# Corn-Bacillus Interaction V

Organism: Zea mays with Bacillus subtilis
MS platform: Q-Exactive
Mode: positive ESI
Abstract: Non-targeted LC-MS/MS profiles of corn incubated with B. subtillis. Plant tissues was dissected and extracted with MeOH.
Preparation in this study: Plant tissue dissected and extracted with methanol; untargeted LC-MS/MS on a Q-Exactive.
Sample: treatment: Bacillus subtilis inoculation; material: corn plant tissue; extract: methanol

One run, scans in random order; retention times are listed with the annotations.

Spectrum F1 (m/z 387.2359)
89.0605 (6, C4H9O2+), 95.0861 (1, C7H11+), 111.0454 (1), 133.0871 (2), 172.8492 (2), 387.2355 (100, C18H36NaO7+ precursor)
Annotation: Likely formula C18H36O7 ([M+Na]+, ion C18H36NaO7+). Another ion of the same compound would help confirm this. Estimated probability 0.92. tR 3.3 min.

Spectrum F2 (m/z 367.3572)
81.0701 (76, C6H9+), 83.0857 (100, C6H11+), 85.1013 (97, C6H13+), 95.0855 (93, C7H11+), 97.1012 (97, C7H13+), 107.0855 (53, C8H11+), 109.1012 (55, C8H13+), 121.1012 (75, C9H13+), 135.1168 (86, C10H15+), 149.1326 (61, C11H17+)
Annotation: Composition C24H47O2+; not identified further. Likely class: Fatty Acyls. Estimated probability 0.99. tR 6.0 min.

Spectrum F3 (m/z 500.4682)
81.0701 (9, C6H9+), 83.0857 (7, C6H11+), 93.0699 (5, C7H9+), 95.0856 (13, C7H11+), 97.1012 (6, C7H13+), 109.1013 (7, C8H13+), 121.1013 (5, C9H13+), 433.4041 (100, C29H53O2+ (loss of CH9NO2)), 434.4074 (39), 447.3477 (6)
Annotation: Likely formula C30H58O4 ([M+NH4]+, ion C30H62NO4+). Estimated probability 0.96. tR 6.3 min.

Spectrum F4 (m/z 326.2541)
117.0910 (100, C6H13O2+), 118.0954 (4), 123.1176 (8, C9H15+), 175.1353 (28, C12H17N+•), 202.1088 (6), 233.1783 (4), 309.2268 (37, C15H33O6+ (loss of NH3)), 310.2327 (5)
Annotation: Composition C15H36NO6+; not identified further. Likely class: Organooxygen compounds. Estimated probability 1.00. tR 2.8 min.

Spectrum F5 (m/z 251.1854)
104.1069 (31), 117.0910 (100, C6H13O2+), 118.0957 (6), 132.1026 (8), 175.1343 (11), 193.0838 (19), 210.9523 (6), 228.9156 (9), 232.9306 (6), 251.1894 (17)
Annotation: Likely formula C12H26O5 ([M+H]+, ion C12H27O5+). Likely class: Organooxygen compounds. Estimated probability 0.92. tR 2.4 min.
Chance of each structure for C12H26O5 [M+H]+: Tetrapropylene glycol, CC(O)COC(C)COC(C)COC(C)CO: 0.19; CC(O)COCC(C)OC(C)COCC(C)O: 0.10; 3-[3-[3-(3-hydroxypropoxy)propoxy]propoxy]propan-1-ol, OCCCOCCCOCCCOCCCO: 0.03; something else: 0.68
